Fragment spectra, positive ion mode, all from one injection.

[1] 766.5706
86.0956 13 C5H12N+
124.9989 8 C2H6O4P+
184.0724 100 C5H15NO4P+
185.0756 21
186.0768 8
Interpretation: Lipid: PC O-36:5 (C44H80NO7P, [M+H]+). Only the total of carbons and double bonds is known. Elutes at 825 s.

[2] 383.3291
57.0695 8 C4H9+
69.0694 7 C5H9+
81.0693 22 C6H9+
83.0849 7 C6H11+
95.0848 18 C7H11+
97.0640 6 C6H9O+
107.0847 7 C8H11+
109.1004 9 C8H13+
121.1003 6 C9H13+
135.1159 10 C10H15+
161.0951 12 C11H13O+
163.1107 6 C11H15O+
163.1471 8 C12H19+
175.1107 10 C12H15O+
247.2406 19 C18H31+
319.1928 9
337.2029 9
383.3286 100 C27H43O+ (precursor)
Interpretation: Likely formula C27H42O ([M+H]+, ion C27H43O+). Elutes at 826 s.
Ranked candidates for C27H42O [M+H]+: 3,5-cholestadien-7-one, CC(C)CCCC(C)C1CCC2C3C(=O)C=C4C=CCCC4(C)C3CCC12C 0.20; CC(C)CCCC(C)C1CCC2C3=CC=C4CC(=O)CCC4(C)C3CCC21C 0.18; none of these 0.62

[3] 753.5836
56.0490 3
71.0722 8
86.0954 67 C5H12N+
146.9804 68 C2H5NaO4P+
308.2922 7 C20H38NO+
530.5245 5
570.5188 100
694.5100 41 C38H74NNaO6P+
753.5828 9 C41H83N2NaO6P+ (precursor)
Interpretation: [M+Na]+ of SM 36:1;O2, C41H83N2O6P. Elutes at 828 s.

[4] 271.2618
55.0538 28 C4H7+
57.0694 100 C4H9+
59.0485 13 C3H7O+
67.0535 9 C5H7+
69.0692 35 C5H9+
71.0487 11 C4H7O+
71.0848 38 C5H11+
73.0643 11 C4H9O+
81.0691 16 C6H9+
83.0847 24 C6H11+
85.1005 16 C6H13+
95.0849 14 C7H11+
97.1003 13 C7H13+
103.0744 27 C5H11O2+
117.0903 12 C6H13O2+
135.1163 8 C10H15+
257.0319 8
271.2617 41 C17H35O2+ (precursor)
Interpretation: Likely formula C17H34O2 ([M+H]+, ion C17H35O2+). Elutes at 828 s.
Ranked candidates for C17H34O2 [M+H]+: Methyl hexadecanoate, CCCCCCCCCCCCCCCC(=O)OC 0.37; none of these 0.63

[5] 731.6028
60.0802 3
86.0956 12 C5H12N+
87.0990 3
124.9989 7 C2H6O4P+
184.0724 100 C5H15NO4P+
185.0756 26
186.0768 11
Interpretation: Level 3: SM 36:1;O2 | C41H83N2O6P | [M+H]+. Only the total of carbons and double bonds is known. Elutes at 829 s.

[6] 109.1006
53.0381 19 C4H5+
55.0538 26 C4H7+
60.9859 15
65.0380 19 C5H5+
66.0458 9
67.0536 100 C5H7+
69.0693 11 C5H9+
77.0380 6
78.9963 13
79.0535 41 C6H7+
81.0691 48 C6H9+
91.0534 8
94.0404 34
95.0483 18
97.0067 32
99.0024 31
105.0439 6
109.1002 35 C8H13+ (precursor)
Interpretation: Ion formula C8H13+; adduct and structure open. Elutes at 831 s.

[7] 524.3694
60.0802 4
86.0956 17 C5H12N+
104.1061 69 C5H14NO+
124.9989 6 C2H6O4P+
184.0723 100 C5H15NO4P+
506.3610 4
524.3712 11 C26H55NO7P+ (precursor)
Interpretation: [M+H]+ of LPC 18:0, C26H54NO7P (rule-based lipid annotation). Branching and the place of the chain on the backbone are not determined. Elutes at 831 s.

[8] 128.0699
51.9396 3
55.0538 8 C4H7+
68.0489 3
70.0645 100 C4H8N+
82.0644 11 C5H8N+
83.0722 5
100.0748 74 C5H10NO+
116.9708 6
128.0701 13 C6H10NO2+ (precursor)
Interpretation: Ion formula C6H10NO2+; adduct and structure open. Elutes at 831 s.
Ranked candidates: 5,6,7,7a-tetrahydro-3H-pyrrolo[1,2-c][1,3]oxazol-1-one, O=C1OCN2CCCC12 as [M+H]+ 0.12; 1-(hydroxymethyl)pyrrolidine-2-carboxylic acid, O=C(O)C1CCCN1CO as [M+H-H2O]+ 0.08; none of these 0.80

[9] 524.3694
60.0802 5 C3H10N+
86.0956 21 C5H12N+
87.0990 4
104.1061 71 C5H14NO+
105.1094 16
124.9989 6 C2H6O4P+
184.0724 100 C5H15NO4P+
185.0757 27
342.3085 3
376.2729 3
385.2782 7
507.3616 4
Interpretation: Lipid: LPC 18:0 (C26H54NO7P, [M+H]+). Elutes at 831 s.

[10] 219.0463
77.0379 22 C6H5+ phenyl
79.0536 3
81.0692 5
93.0691 6
95.0483 100 C6H7O+
105.0438 40
107.0847 5
121.1002 7
135.1156 4
140.9994 29 C6H5O2S+ from *S(=O)(=O)c1ccccc1
203.1416 14
219.0465 11 C12H11O2S+ (precursor)
Interpretation: [M+H]+ of C12H10O2S: Diphenylsulfone, O=S(=O)(c1ccccc1)c1ccccc1. Elutes at 833 s.
Ranked candidates for C12H10O2S [M+H]+: Diphenylsulfone, O=S(=O)(c1ccccc1)c1ccccc1 0.94; none of these 0.06

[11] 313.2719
55.0536 11 C4H7+
57.0329 33 C3H5O+
57.0693 100 C4H9+
67.0535 13 C5H7+
69.0691 15 C5H9+
71.0847 61 C5H11+
81.0690 18 C6H9+
83.0846 17 C6H11+
85.1002 33 C6H13+
89.0588 5
95.0845 28 C7H11+
97.1002 9 C7H13+
109.1001 13 C8H13+
123.1157 5 C9H15+
257.2459 7 C16H33O2+
283.0293 4
299.0601 12
313.2720 49 C19H37O3+ (precursor)
Interpretation: Ion formula C19H37O3+; adduct and structure open. Elutes at 834 s.

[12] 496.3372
60.0802 4 C3H10N+
86.0956 14 C5H12N+
104.1060 65 C5H14NO+
124.9989 4 C2H6O4P+
184.0723 100 C5H15NO4P+
478.3296 3
496.3404 9 C24H51NO7P+ (precursor)
Interpretation: LPC 16:0, C24H50NO7P, [M+H]+; lysophosphatidylcholine by its class-specific fragments. Elutes at 835 s.

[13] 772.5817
60.0804 3
86.0957 13 C5H12N+
124.9991 8 C2H6O4P+
184.0724 100 C5H15NO4P+
185.0758 23
186.0768 10
Interpretation: Ion formula C43H83NO8P+; adduct and structure open. Elutes at 836 s.

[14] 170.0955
65.0383 3 C5H5+
92.0487 39 C6H6N+
93.0565 72 C6H7N+•
143.0854 2
152.0605 3
153.0692 4 C12H9+
155.0715 2
155.0845 3
170.0955 100 C12H12N+ (precursor)
Interpretation: Ion formula C12H12N+; adduct and structure open. Likely class: Benzene and substituted derivatives. Elutes at 836 s.

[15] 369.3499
57.0696 22 C4H9+
69.0695 25 C5H9+
81.0694 46 C6H9+
83.0850 22 C6H11+
95.0849 52 C7H11+
105.0692 18 C8H9+
107.0847 19 C8H11+
109.1004 50 C8H13+
121.1004 21 C9H13+
123.1160 19 C9H15+
133.1004 21 C10H13+
135.1160 43 C10H15+
147.1159 66 C11H15+
149.1316 25 C11H17+
161.1315 58 C12H17+
175.1472 25 C13H19+
215.1784 19 C16H23+
369.3493 100 C27H45+ (precursor)
Interpretation: Ion formula C27H45+; adduct and structure open. Likely class: Steroids and steroid derivatives. Elutes at 837 s.

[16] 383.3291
57.0693 8 C4H9+
69.0691 6 C5H9+
71.0847 5 C5H11+
81.0690 22 C6H9+
83.0846 8 C6H11+
93.0689 5 C7H9+
95.0845 17 C7H11+
107.0845 5 C8H11+
109.1001 9 C8H13+
121.1001 6 C9H13+
135.1156 10 C10H15+
149.1312 5 C11H17+
161.0948 13 C11H13O+
163.1102 5 C11H15O+
163.1468 8 C12H19+
175.1104 9 C12H15O+
247.2404 17 C18H31+
383.3288 100 C27H43O+ (precursor)
Interpretation: Likely formula C27H42O ([M+H]+, ion C27H43O+). Elutes at 838 s.
Ranked candidates for C27H42O [M+H]+: 3,5-cholestadien-7-one, CC(C)CCCC(C)C1CCC2C3C(=O)C=C4C=CCCC4(C)C3CCC12C 0.20; CC(C)CCCC(C)C1CCC2C3=CC=C4CC(=O)CCC4(C)C3CCC21C 0.18; none of these 0.62

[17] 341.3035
55.0537 10 C4H7+
57.0329 29 C3H5O+
57.0693 100 C4H9+
67.0535 12 C5H7+
69.0692 14 C5H9+
71.0848 65 C5H11+
73.0461 9
81.0690 19 C6H9+
83.0847 14 C6H11+
85.1003 36 C6H13+
91.0564 16
95.0846 27 C7H11+
97.1003 12 C7H13+
109.1002 12 C8H13+
111.1159 4
123.1158 7 C9H15+
285.2776 5 C18H37O2+
341.3037 58 C21H41O3+ (precursor)
Interpretation: Ion formula C21H41O3+; adduct and structure open. Possibly formed in the source. Elutes at 840 s.

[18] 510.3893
60.0804 5 C3H10N+
86.0958 11 C5H12N+
104.1063 100 C5H14NO+
105.1097 23
124.9991 7 C2H6O4P+
184.0725 20 C5H15NO4P+
185.0758 5
Interpretation: [M+H]+ of LPC O-18:0, C26H56NO6P; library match, given at the level the spectrum supports. Elutes at 840 s.

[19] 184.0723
60.0802 19 C3H10N+
71.0722 12
86.0956 100 C5H12N+
98.9833 21 H4O4P+
104.1061 5 C5H14NO+
124.9988 81 C2H6O4P+
184.0723 63 C5H15NO4P+ (precursor)
Interpretation: Ion formula C5H15NO4P+; adduct and structure open. Possibly formed in the source. Elutes at 841 s.

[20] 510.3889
60.0802 5 C3H10N+
86.0956 11 C5H12N+
87.0990 4
104.1060 100 C5H14NO+
105.1094 35
106.1112 5
124.9989 5 C2H6O4P+
184.0720 15 C5H15NO4P+
185.0750 5
186.0760 5
Interpretation: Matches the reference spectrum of LPC O-18:0: C26H56NO6P, ion [M+H]+. Branching and the place of the chain on the backbone are not determined. Elutes at 841 s.

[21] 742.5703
86.0956 12 C5H12N+
124.9989 7 C2H6O4P+
184.0723 100 C5H15NO4P+
185.0756 14
Interpretation: [M+H]+ of PC O-34:3, C42H80NO7P (rule-based lipid annotation). Elutes at 841 s.

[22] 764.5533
55.0537 6 C4H7+
67.0536 10 C5H7+
69.0328 10 C4H5O+
69.0692 10 C5H9+
71.0722 5
79.0534 7 C6H7+
81.0690 14 C6H9+
83.0847 6 C6H11+
86.0956 45 C5H12N+
93.0690 6 C7H9+
95.0846 12 C7H11+
97.0638 7 C6H9O+
109.1002 6 C8H13+
121.1001 6 C9H13+
146.9806 100 C2H5NaO4P+
279.2668 21 C19H35O+
581.4882 7
705.4796 21 C39H71NaO7P+
Interpretation: Likely formula C42H80NO7P ([M+Na]+, ion C42H80NNaO7P+). Elutes at 842 s.

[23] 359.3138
57.0694 100 C4H9+
58.0728 22
69.0693 12 C5H9+
71.0849 70 C5H11+
72.0883 23
81.0691 25 C6H9+
83.0849 18 C6H11+
85.1003 35 C6H13+
95.0846 40 C7H11+
96.0879 17
97.1003 15 C7H13+
109.1003 14 C8H13+
296.1972 21
313.2030 13
314.2070 92
332.2174 50
342.3068 25
345.9747 19
Interpretation: Likely formula C21H42O4 ([M+H]+, ion C21H43O4+). Elutes at 843 s.

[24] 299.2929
55.0537 25 C4H7+
57.0694 100 C4H9+
59.0487 6 C3H7O+
67.0536 12 C5H7+
69.0692 38 C5H9+
71.0484 9 C4H7O+
71.0849 40 C5H11+
73.0641 7 C4H9O+
81.0692 14 C6H9+
83.0848 25 C6H11+
85.1004 18 C6H13+
95.0846 15 C7H11+
97.1003 15 C7H13+
103.0745 34 C5H11O2+
109.1004 7 C8H13+
117.0900 14 C6H13O2+
121.1003 8 C9H13+
299.2932 43 C19H39O2+ (precursor)
Interpretation: Ion formula C19H39O2+; adduct and structure open. Likely class: Fatty Acyls. Elutes at 843 s.

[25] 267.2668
55.0538 30 C4H7+
57.0694 100 C4H9+
67.0537 42 C5H7+
69.0693 25 C5H9+
71.0849 51 C5H11+
79.0537 3
81.0692 44 C6H9+
83.0848 20 C6H11+
85.1005 19 C6H13+
95.0847 55 C7H11+
97.1003 14 C7H13+
109.1003 19 C8H13+
123.1158 5 C9H15+
Interpretation: Ion formula C18H35O+; adduct and structure open. Elutes at 843 s.

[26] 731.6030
86.0956 13 C5H12N+
124.9989 7 C2H6O4P+
184.0724 100 C5H15NO4P+
185.0756 17
186.0769 7
Interpretation: Lipid: SM 36:1;O2 (C41H83N2O6P, [M+H]+). Only the total of carbons and double bonds is known. Elutes at 844 s.

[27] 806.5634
60.0804 4
86.0958 21 C5H12N+
124.9990 9 C2H6O4P+
146.9809 14
184.0723 100 C5H15NO4P+
625.5037 4
Interpretation: [M+H]+ of PC 38:6, C46H80NO8P. Elutes at 844 s.

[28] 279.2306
55.0537 16 C4H7+
57.0693 11 C4H9+
67.0536 94 C5H7+
69.0692 20 C5H9+
77.0075 9
79.0534 15 C6H7+
81.0691 100 C6H9+
83.0848 10 C6H11+
93.0690 22 C7H9+
95.0846 78 C7H11+
107.0847 14 C8H11+
109.1002 28 C8H13+
121.1001 12 C9H13+
123.1158 13 C9H15+
135.1158 11 C10H15+
137.1315 10 C10H17+
149.0220 12
279.2304 11 C18H31O2+ (precursor)
Interpretation: Ion formula C18H31O2+; adduct and structure open. Elutes at 844 s.

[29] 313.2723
55.0537 11 C4H7+
57.0329 31 C3H5O+
57.0693 100 C4H9+
67.0535 13 C5H7+
69.0691 15 C5H9+
71.0847 61 C5H11+
81.0690 22 C6H9+
83.0846 17 C6H11+
85.1003 33 C6H13+
89.0588 4
95.0845 31 C7H11+
97.1001 10 C7H13+
109.1001 14 C8H13+
123.1159 5 C9H15+
257.2455 5 C16H33O2+
283.0285 7
299.0601 24
313.2722 55 C19H37O3+ (precursor)
Interpretation: Ion formula C19H37O3+; adduct and structure open. Likely class: Glycerolipids. Possibly formed in the source. Elutes at 846 s.

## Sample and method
Species: Homo sapiens
MS platform: Orbitrap Fusion Lumos
Method: C18 HSS T3, positive mode
Extract: cold ethanol protein precipitation
Material: plasma (NIST SRM 1950)
Dataset: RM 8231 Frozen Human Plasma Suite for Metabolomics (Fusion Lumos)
